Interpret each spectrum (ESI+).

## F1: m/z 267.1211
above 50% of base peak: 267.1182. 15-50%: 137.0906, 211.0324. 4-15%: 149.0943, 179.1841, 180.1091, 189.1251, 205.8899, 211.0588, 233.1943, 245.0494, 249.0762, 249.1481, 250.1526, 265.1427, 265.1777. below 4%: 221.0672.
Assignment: No annotation. Retention time: 315 s.

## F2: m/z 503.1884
above 50% of base peak: 149.0604 [C9H9O2+]. 15-50%: 193.0847 [C11H13O3+], 293.1017 [C15H17O6+], 337.1270 [C17H21O7+]. 4-15%: 105.0342 [C7H5O+], 150.0614. below 4%: 81.0686, 99.0453, 106.0393, 145.0409, 149.1397, 149.1941, 150.0168, 151.0609, 192.9727, 193.0359, 193.1741, 194.0730, 233.0836, 234.0886, 293.0054, 294.1020, 337.0399, 338.1349, 355.2201, 371.1122, 501.2999.
Assignment: Likely formula C26H30O10 ([M+H]+, ion C26H31O10+). Likely class: Benzene and substituted derivatives. Retention time: 335 s.
Ranked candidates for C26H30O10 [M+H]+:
- O=C(CCC(=O)OCCOCCOC(=O)c1ccccc1)OCCOCCOC(=O)c1ccccc1 (in silico): 22%
- something else: 78%

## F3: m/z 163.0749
above 50% of base peak: 163.0751 [C10H11O2+ precursor]. 15-50%: 105.0332 [C7H5O+ loss of C3H6O]. below 4%: 104.9903, 106.0365.
Assignment: The ion is C10H11O2+. May be an in-source fragment. Retention time: 356 s.

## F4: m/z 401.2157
above 50% of base peak: 187.0237 [C7H7O6+], 215.0187 [C8H7O7+], 271.0812 [C12H15O7+]. 15-50%: 141.0191 [C6H5O4+], 159.0261, 169.0137 [C7H5O5+], 243.0844 [C11H15O6+], 299.1501 [C15H23O6+]. 4-15%: 123.0097, 188.0257, 197.0104 [C8H5O6+], 216.0222, 225.0766 [C11H13O5+], 272.0841, 273.0877, 300.1474, 327.1435 [C16H23O7+ loss of C4H10O], 401.2169 [C20H33O8+ precursor]. below 4%: 93.0658, 113.0205, 142.0155, 163.0773, 197.0806, 226.0786, 233.0078, 233.0364, 244.0463, 244.0905, 271.0081, 271.1593, 328.1551, 345.1554, 346.1510, 384.2706, 399.2356, 399.2725.
Assignment: Likely formula C20H32O8 ([M+H]+, ion C20H33O8+). Retention time: 377 s.

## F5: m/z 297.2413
above 50% of base peak: 169.1220 [C10H17O2+], 279.2297 [C18H31O2+ loss of H2O]. 15-50%: 123.1175 [C9H15+], 280.2343, 297.2424 [C18H33O3+ precursor]. 4-15%: 81.0570, 95.0864 [C7H11+], 109.1019 [C8H13+], 127.1106 [C8H15O+], 137.1315 [C10H17+], 153.1214, 209.1575, 243.2101 [C18H27+ loss of 3 H2O], 251.2393 [C17H31O+ loss of CH2O2], 261.2013, 279.1353. below 4%: 77.0418, 93.0531, 107.0592, 110.1045, 121.1043, 124.1194, 125.0978, 147.1059, 152.1175, 153.0898, 165.1798, 173.1319, 177.1271, 179.1434, 183.1342, 195.1386, 223.1528, 244.2179, 251.2129, 261.2304.
Assignment: The ion is C18H33O3+. Retention time: 379 s.

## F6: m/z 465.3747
above 50% of base peak: 283.1774 [C12H27O7+], 465.3815 [C25H53O7+ precursor]. 15-50%: 89.0591, 133.0879, 177.1121. 4-15%: 85.1022 [C6H13+], 91.0694, 95.0718, 99.1194, 113.1323 [C8H17+], 117.0996, 166.0904, 177.0909 [C11H13O2+], 183.2114 [C13H27+], 188.1071, 195.1241 [C8H19O5+], 219.1023, 221.1374, 232.1190, 239.1479 [C10H23O6+], 259.1350, 271.2626 [C17H35O2+], 289.1469, 289.1705, 311.2750, 315.2916 [C19H39O3+], 328.2198, 333.1910, 371.2457, 373.2170, 374.4178, 413.3220 [C24H45O5+ loss of CH8O2], 419.2297, 421.3575, 445.3000, 463.2917.
Assignment: Likely formula C25H52O7 ([M+H]+, ion C25H53O7+). Retention time: 395 s.
Ranked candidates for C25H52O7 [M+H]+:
- CCCCCCCCCCCCCOCCOCCOCCOCCOCCOCCO: 33%
- CC(C)CCCCCCCCCCOCCOCCOCCOCCOCCOCCO: 13%
- something else: 54%

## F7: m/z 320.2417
above 50% of base peak: 145.0852 [C7H13O3+], 303.2164 [C16H31O5+ loss of NH3]. 15-50%: 89.0233 [C3H5O3+], 201.1438, 304.2211. 4-15%: 145.0447, 146.0784, 219.1590 [C11H23O4+], 229.1424, 230.1388, 247.1535 [C12H23O5+ loss of C4H11N], 305.2257. below 4%: 88.9914, 144.8714, 144.9244, 146.0951, 149.0229, 149.0587, 173.0789, 191.0922, 201.0720, 201.0944, 202.1443, 203.1602, 211.0165, 219.0500, 219.1096, 220.1671, 229.1033, 231.1500, 239.0440, 265.0560, 266.1298, 277.1160, 303.3647, 304.2654.
Assignment: Likely formula C16H30O5 ([M+NH4]+, ion C16H34NO5+). Retention time: 403 s.

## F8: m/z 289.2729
above 50% of base peak: 107.0710 [C4H11O3+]. 15-50%: 85.1011 [C6H13+], 99.1158 [C7H15+], 127.1493 [C9H19+], 183.2121 [C13H27+], 289.2729 [C17H37O3+ precursor]. 4-15%: 89.0618, 108.0708, 113.1325 [C8H17+], 141.1612, 155.1023, 171.0256, 184.1997, 191.1712, 209.1885 [C14H25O+ loss of C3H12O2], 221.1468, 233.8683.
Assignment: Likely formula C17H36O3 ([M+H]+, ion C17H37O3+). Retention time: 410 s.
Ranked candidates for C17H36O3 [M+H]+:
- 2-(2-tridecoxyethoxy)ethanol, CCCCCCCCCCCCCOCCOCCO: 39%
- 2-[2-(11-methyldodecoxy)ethoxy]ethanol, CC(C)CCCCCCCCCCOCCOCCO: 4%
- something else: 57%

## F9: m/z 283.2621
above 50% of base peak: 247.2409 [C18H31+ loss of 2 H2O], 265.2506 [C18H33O+ loss of H2O]. 15-50%: 121.0998 [C9H13+], 129.0900 [C7H13O2+], 181.1597 [C12H21O+], 185.1528 [C11H21O2+ loss of C7H14], 195.1746 [C13H23O+ loss of C5H12O], 283.2626 [C18H35O2+ precursor]. 4-15%: 85.0951, 93.0691 [C7H9+], 95.0883, 97.0661 [C6H9O+], 97.1005 [C7H13+], 99.1196, 111.0757, 123.1199, 125.0953 [C8H13O+], 127.1484 [C9H19+], 135.1189, 139.1121 [C9H15O+], 143.1102, 149.1343 [C11H17+], 153.1291 [C10H17O+], 157.1239 [C9H17O2+], 163.1559, 167.1328, 171.1364 [C10H19O2+], 177.1698, 191.1756, 199.1668, 205.1951 [C15H25+ loss of C3H10O2], 209.1892 [C14H25O+ loss of C4H10O], 213.1827 [C13H25O2+ loss of C5H10], 223.2101, 248.2457, 266.2591.
Assignment: The ion is C18H35O2+. Retention time: 463 s.

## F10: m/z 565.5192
above 50% of base peak: 265.2529 [C18H33O+], 283.2633 [C18H35O2+]. 15-50%: 247.2379, 266.2561. 4-15%: 111.1113, 123.1192, 135.1198, 157.1279, 163.1441, 171.1403, 181.1652, 185.1547 [C11H21O2+], 199.1695 [C12H23O2+], 200.1771, 227.2009 [C14H27O2+], 267.2609, 284.2702, 285.2720, 309.2801 [C20H37O2+], 529.4984 [C36H65O2+ loss of 2 H2O], 530.4990, 547.4562, 547.5015, 548.4228, 548.5243, 563.3214. below 4%: 93.0704, 97.1008, 109.1015, 129.0878, 157.1149, 177.1661, 213.1844, 265.1346, 547.4005, 563.4220.
Assignment: The ion is C36H69O4+. Retention time: 463 s.

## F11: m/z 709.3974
above 50% of base peak: 707.3839. 15-50%: 707.4727. 4-15%: 165.0846, 175.1317, 177.1572, 199.1608 [C11H20FN2+], 221.1314, 225.1564, 251.2024, 262.2581 [C12H32N5O+], 283.2675, 293.2363, 301.1650, 309.2869, 312.3259, 318.2030, 325.1845 [C19H22FN4+], 365.1002, 365.1463, 367.1389, 401.1675, 417.2402, 421.1859, 445.2498, 447.1223, 458.3215, 533.3929, 534.4963, 540.3556, 577.2706, 580.2717 [C34H35FN5O3+], 623.3406, 653.3396 [C36H42FN8O3+ loss of C4H8], 692.5472, 706.5969, 707.3176.
Assignment: Level 4: C40H49FN8O3 | [M+H]+. Retention time: 508 s.

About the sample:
Species: Homo sapiens
Mass spectrometer: maXis
Preparation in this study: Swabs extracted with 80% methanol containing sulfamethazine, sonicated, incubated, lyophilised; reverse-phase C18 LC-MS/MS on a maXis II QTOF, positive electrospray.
Treatment: decomposition of donor body outdoors
Method: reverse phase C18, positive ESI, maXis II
Material: skin swab
Extract: 80% methanol
Clinical group: deceased
Study: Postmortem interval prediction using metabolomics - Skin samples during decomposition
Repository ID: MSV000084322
